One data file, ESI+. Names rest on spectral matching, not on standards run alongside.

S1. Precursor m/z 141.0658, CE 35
55.054 5 C4H7+ (loss of C2H2N2O2)
56.049 13 C3H6N+ (loss of C3H3NO2)
67.054 13 C5H7+ (loss of CH2N2O2)
68.049 13 C4H6N+ (loss of C2H3NO2)
69.045 12 C3H5N2+ (loss of C3H4O2)
70.065 5 C4H8N+ (loss of C2HNO2)
71.013 4 C3H3O2+ (loss of C3H6N2)
71.049 11 C4H7O+ (loss of C2H2N2O)
71.060 3 C3H7N2+ (loss of C3H2O2)
73.028 9 C3H5O2+ (loss of C3H4N2)
81.045 5 C4H5N2+ (loss of C2H4O2)
81.070 11
82.029 4 C4H4NO+ (loss of C2H5NO)
84.068 6
85.076 8 C4H9N2+ (loss of C2O2)
95.049 6
95.060 16 C5H7N2+ (loss of CH2O2)
95.085 28
96.044 5 C5H6NO+ (loss of CH3NO)
97.040 66 C4H5N2O+ (loss of C2H4O)
97.065 9
98.984 4
99.044 5
99.055 5 C4H7N2O+ (loss of C2H2O)
99.080 4
100.024 22
100.039 5 C4H6NO2+ (loss of C2H3N)
101.117 4
113.071 12 C5H9N2O+ (loss of CO)
116.972 5
117.966 7
123.055 78 C6H7N2O+ (loss of H2O)
123.081 5
124.052 10
128.945 3
141.066 100 precursor
Result: Ion formula C6H9N2O2+; adduct and structure open. Estimated probability 0.95. Retention 5.0 min.

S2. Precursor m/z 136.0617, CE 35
67.029 1 C3H3N2+ (loss of C2H3N3)
92.024 3 C4H2N3+ (loss of CH4N2)
94.040 4 C4H4N3+ (loss of CH2N2)
109.051 1 C4H5N4+ (loss of HCN)
119.035 22 C5H3N4+ (loss of NH3)
136.062 100 precursor
Result: Level 2: Adenine | C5H5N5 | [M+H]+ | Nc1ncnc2[nH]cnc12 Regioisomers cannot be ruled out by MS2. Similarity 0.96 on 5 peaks. Retention 5.0 min.

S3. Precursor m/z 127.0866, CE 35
53.039 5 C4H5+ (loss of C2H6N2O)
54.034 4 C3H4N+ (loss of C3H7NO)
55.018 2 C3H3O+ (loss of C3H8N2)
55.054 2 C4H7+ (loss of C2H4N2O)
55.998 2
56.049 19 C3H6N+ (loss of C3H5NO)
57.034 3 C3H5O+ (loss of C3H6N2)
58.065 2 C3H8N+ (loss of C3H3NO)
67.054 2 C5H7+ (loss of CH4N2O)
67.935 2
68.049 2 C4H6N+ (loss of C2H5NO)
70.065 5 C4H8N+ (loss of C2H3NO)
71.060 3 C3H7N2+ (loss of C3H4O)
72.916 2
79.054 6
81.045 5 C4H5N2+ (loss of C2H6O)
81.070 18
82.065 2 C5H8N+ (loss of CH3NO)
83.060 4 C4H7N2+ (loss of C2H4O)
85.076 4 C4H9N2+ (loss of C2H2O)
86.060 5 C4H8NO+ (loss of C2H3N)
97.076 6 C5H9N2+ (loss of CH2O)
98.060 9 C5H8NO+ (loss of CH3N)
99.055 6 C4H7N2O+ (loss of C2H4)
99.092 5 C5H11N2+ (loss of CO)
109.028 2
109.065 6
109.076 2 C6H9N2+ (loss of H2O)
109.101 2
127.087 100 precursor
Result: Ion formula C6H11N2O+; adduct and structure open. Estimated probability 1.00. Retention 5.0 min.

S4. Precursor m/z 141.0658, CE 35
55.018 6 C3H3O+ (loss of C3H6N2O)
55.054 5 C4H7+ (loss of C2H2N2O2)
56.049 20 C3H6N+ (loss of C3H3NO2)
67.054 19 C5H7+ (loss of CH2N2O2)
68.049 15 C4H6N+ (loss of C2H3NO2)
69.045 12 C3H5N2+ (loss of C3H4O2)
70.065 11 C4H8N+ (loss of C2HNO2)
72.044 5 C3H6NO+ (loss of C3H3NO)
73.028 9 C3H5O2+ (loss of C3H4N2)
81.045 6 C4H5N2+ (loss of C2H4O2)
81.070 9
83.049 5 C5H7O+ (loss of CH2N2O)
84.068 8
85.028 4 C4H5O2+ (loss of C2H4N2)
85.076 11 C4H9N2+ (loss of C2O2)
95.049 13
95.060 21 C5H7N2+ (loss of CH2O2)
95.086 28
96.044 6 C5H6NO+ (loss of CH3NO)
97.040 71 C4H5N2O+ (loss of C2H4O)
97.065 6
99.044 6
99.055 5 C4H7N2O+ (loss of C2H2O)
100.024 17
100.039 7 C4H6NO2+ (loss of C2H3N)
113.071 27 C5H9N2O+ (loss of CO)
113.107 8
116.972 4
117.966 7
123.055 88 C6H7N2O+ (loss of H2O)
123.081 8
123.117 6
124.040 6 C6H6NO2+ (loss of NH3)
124.052 10
124.076 6
141.066 100 precursor
Result: Ion formula C6H9N2O2+; adduct and structure open. Estimated probability 0.95. Retention 5.1 min.

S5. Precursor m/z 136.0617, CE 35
67.029 1 C3H3N2+ (loss of C2H3N3)
91.054 1
92.024 4 C4H2N3+ (loss of CH4N2)
94.040 4 C4H4N3+ (loss of CH2N2)
109.051 1 C4H5N4+ (loss of HCN)
119.035 21 C5H3N4+ (loss of NH3)
136.062 100 precursor
Result: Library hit: Adenine; C5H5N5; [M+H]+; Nc1ncnc2[nH]cnc12. No standard was run, so an isomer is possible. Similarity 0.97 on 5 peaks. Retention 5.1 min.

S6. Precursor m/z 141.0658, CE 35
55.018 6 C3H3O+ (loss of C3H6N2O)
55.054 7 C4H7+ (loss of C2H2N2O2)
56.049 14 C3H6N+ (loss of C3H3NO2)
67.054 12 C5H7+ (loss of CH2N2O2)
68.049 10 C4H6N+ (loss of C2H3NO2)
69.045 15 C3H5N2+ (loss of C3H4O2)
70.065 8 C4H8N+ (loss of C2HNO2)
71.049 4
73.028 5 C3H5O2+ (loss of C3H4N2)
81.070 15
84.068 8
85.076 16 C4H9N2+ (loss of C2O2)
93.037 4
95.049 9
95.060 18 C5H7N2+ (loss of CH2O2)
95.085 29
96.045 6 C5H6NO+ (loss of CH3NO)
97.040 77 C4H5N2O+ (loss of C2H4O)
97.065 8
98.060 5 C5H8NO+ (loss of HNCO)
99.044 5
99.055 7 C4H7N2O+ (loss of C2H2O)
99.993 4
100.024 20
100.039 6 C4H6NO2+ (loss of C2H3N)
111.055 5 C5H7N2O+ (loss of CH2O)
113.035 5 C4H5N2O2+ (loss of C2H4)
113.071 17 C5H9N2O+ (loss of CO)
116.972 6
117.966 7
123.055 76 C6H7N2O+ (loss of H2O)
123.080 5
123.117 6
124.052 8
124.076 7
141.066 100 precursor
Result: Ion formula C6H9N2O2+; adduct and structure open. Estimated probability 0.95. Retention 5.1 min.

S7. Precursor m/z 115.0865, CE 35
62.024 5
70.065 5 C4H8N+ (loss of CH3NO)
71.029 28
72.028 6
72.044 5 C3H6NO+ (loss of C2H5N)
77.042 6
87.092 100 C4H11N2+ (loss of CO)
115.086 22 precursor
Result: C5H11N2O+; most likely C5H10N2O as [M+H]+. No structure assigned. Estimated probability 0.96. Retention 5.1 min.
Possible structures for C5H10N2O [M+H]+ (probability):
1-piperazinecarboxaldehyde, O=CN1CCNCC1, p=0.31
something else, p=0.69

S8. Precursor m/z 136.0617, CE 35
67.029 1 C3H3N2+ (loss of C2H3N3)
92.024 3 C4H2N3+ (loss of CH4N2)
94.040 4 C4H4N3+ (loss of CH2N2)
109.051 1 C4H5N4+ (loss of HCN)
119.035 21 C5H3N4+ (loss of NH3)
136.062 100 precursor
Result: Adenine, C5H5N5, [M+H]+, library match (level 2). SMILES Nc1ncnc2[nH]cnc12. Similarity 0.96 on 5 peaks. Retention 5.1 min.

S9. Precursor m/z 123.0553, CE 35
53.038 3 C4H5+ (loss of C2H2N2O)
56.965 14
67.054 2
70.012 9
78.034 2 C5H4N+ (loss of CH3NO)
79.018 20
79.054 2
80.049 40 C5H6N+ (loss of HNCO)
81.070 3
88.023 4
95.049 2
95.085 2
96.044 16 C5H6NO+ (loss of HCN)
100.024 2
123.055 100 precursor
Result: C6H6N2O, [M+H]+: Nicotinamide or an isomer (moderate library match). NC(=O)c1cccnc1 The isomer Isonicotinamide (NC(=O)c1ccncc1) fits about as well. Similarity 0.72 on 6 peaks. Co-elutes with S6, which gives this ion as a fragment: possibly formed in the source. Retention 5.2 min.

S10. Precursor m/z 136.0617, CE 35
67.029 1 C3H3N2+ (loss of C2H3N3)
92.024 3 C4H2N3+ (loss of CH4N2)
94.040 4 C4H4N3+ (loss of CH2N2)
109.051 1 C4H5N4+ (loss of HCN)
119.035 19 C5H3N4+ (loss of NH3)
136.062 100 precursor
Result: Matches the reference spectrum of Adenine. Formula C5H5N5, ion [M+H]+, structure Nc1ncnc2[nH]cnc12. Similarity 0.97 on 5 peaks. Retention 5.2 min.

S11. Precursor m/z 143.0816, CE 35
55.054 11 C4H7+ (loss of C2H4N2O2)
56.965 22
58.065 7 C3H8N+ (loss of C3H3NO2)
60.986 15
70.012 27
70.065 16 C4H8N+ (loss of C2H3NO2)
71.060 21 C3H7N2+ (loss of C3H4O2)
72.044 50 C3H6NO+ (loss of C3H5NO)
72.081 5 C4H10N+ (loss of C2HNO2)
75.026 9
78.997 44
79.018 48 C5H3O+ (loss of CH8N2O)
83.049 4 C5H7O+ (loss of CH4N2O)
86.060 8 C4H8NO+ (loss of C2H3NO)
87.092 100 C4H11N2+ (loss of C2O2)
88.023 12
93.036 10
97.007 69
97.065 10
97.076 9 C5H9N2+ (loss of CH2O2)
98.060 11 C5H8NO+ (loss of CH3NO)
101.071 5 C4H9N2O+ (loss of C2H2O)
102.013 30
115.050 4 C4H7N2O2+ (loss of C2H4)
115.057 5
115.086 70 C5H11N2O+ (loss of CO)
115.123 22
120.024 90
125.023 4
125.060 5
125.071 19 C6H9N2O+ (loss of H2O)
143.082 89 precursor
Result: Ion formula C6H11N2O2+; adduct and structure open. Estimated probability 0.98. Retention 5.2 min.

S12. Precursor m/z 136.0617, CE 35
67.029 1 C3H3N2+ (loss of C2H3N3)
91.054 1
92.024 3 C4H2N3+ (loss of CH4N2)
94.040 4 C4H4N3+ (loss of CH2N2)
109.051 1 C4H5N4+ (loss of HCN)
119.035 20 C5H3N4+ (loss of NH3)
136.062 100 precursor
Result: Putatively Adenine (C5H5N5, [M+H]+): Nc1ncnc2[nH]cnc12. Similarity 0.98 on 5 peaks. Retention 5.2 min.

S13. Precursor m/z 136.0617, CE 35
67.029 1 C3H3N2+ (loss of C2H3N3)
92.024 3 C4H2N3+ (loss of CH4N2)
94.040 3 C4H4N3+ (loss of CH2N2)
109.051 1 C4H5N4+ (loss of HCN)
119.035 20 C5H3N4+ (loss of NH3)
136.062 100 precursor
Result: Neutral formula C5H5N5 ([M+H]+); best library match Adenine, SMILES Nc1ncnc2[nH]cnc12. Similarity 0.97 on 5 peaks. Retention 5.3 min.

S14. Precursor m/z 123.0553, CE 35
53.039 5 C4H5+ (loss of C2H2N2O)
56.965 18
70.012 12
78.034 4 C5H4N+ (loss of CH3NO)
79.018 23
79.054 2
80.049 50 C5H6N+ (loss of HNCO)
81.070 5
88.023 5
96.044 18 C5H6NO+ (loss of HCN)
100.024 2
123.055 100 precursor
Result: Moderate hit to Nicotinamide, NC(=O)c1cccnc1; C6H6N2O as [M+H]+. The formula is firmer than the structure. Could also be Isonicotinamide (NC(=O)c1ccncc1). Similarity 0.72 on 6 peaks. Retention 5.3 min.

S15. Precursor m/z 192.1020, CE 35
86.993 1
100.024 1
106.065 1 C7H8N+ (loss of C4H6O2)
107.073 4 C7H9N+•
108.081 7 C7H10N+ (loss of C4H4O2)
110.009 1
128.019 4
128.156 1
134.060 6 C8H8NO+ (loss of C3H6O)
149.084 8 C9H11NO+•
150.091 16 C9H12NO+ (loss of C2H2O)
151.024 1
169.035 1
174.092 2 C11H12NO+ (loss of H2O)
192.102 100 precursor
Result: Ion formula C11H14NO2+; adduct and structure open. Estimated probability 1.00. Retention 5.3 min.

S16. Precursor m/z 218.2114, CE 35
58.065 10 C3H8N+
86.096 4 C5H12N+
100.112 61 C6H14N+
142.159 23 C9H20N+ (loss of C3H8O2)
146.154 3 C8H20NO+ (loss of C4H8O)
158.154 43 C9H20NO+ (loss of C3H8O)
176.972 3
200.201 3 C12H26NO+ (loss of H2O)
218.212 100 precursor
Result: Ion formula C12H28NO2+; adduct and structure open. Estimated probability 0.99. Retention 5.3 min.

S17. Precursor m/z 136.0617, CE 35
67.029 1 C3H3N2+ (loss of C2H3N3)
92.024 3 C4H2N3+ (loss of CH4N2)
94.040 4 C4H4N3+ (loss of CH2N2)
109.051 1 C4H5N4+ (loss of HCN)
119.035 20 C5H3N4+ (loss of NH3)
136.062 100 precursor
Result: Adenine, C5H5N5, [M+H]+, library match (level 2). SMILES n1cnc2[nH]cnc2c1N. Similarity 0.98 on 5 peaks. Retention 5.4 min.

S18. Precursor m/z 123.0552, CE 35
53.038 4 C4H5+ (loss of C2H2N2O)
56.965 14
70.012 9
78.034 3 C5H4N+ (loss of CH3NO)
79.018 19
80.049 41 C5H6N+ (loss of HNCO)
81.070 3
88.023 5
95.049 2
95.060 2
96.044 16 C5H6NO+ (loss of HCN)
106.029 2 C6H4NO+ (loss of NH3)
123.055 100 precursor
Result: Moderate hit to Nicotinamide, NC(=O)c1cccnc1; C6H6N2O as [M+H]+. The formula is firmer than the structure. Alternative with the same formula: Isonicotinamide (NC(=O)c1ccncc1). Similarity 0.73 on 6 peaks. Retention 5.4 min.

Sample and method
Sample origin: Homo sapiens
Mass spectrometer: Thermo Orbitrap Fusion Lumos Tribrid
Study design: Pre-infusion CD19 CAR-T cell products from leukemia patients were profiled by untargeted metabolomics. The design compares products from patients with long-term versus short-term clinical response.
Method: reversed-phase positive mode
Material: pre-infusion CD19 CAR-T cells
Clinical group: leukemia
Sample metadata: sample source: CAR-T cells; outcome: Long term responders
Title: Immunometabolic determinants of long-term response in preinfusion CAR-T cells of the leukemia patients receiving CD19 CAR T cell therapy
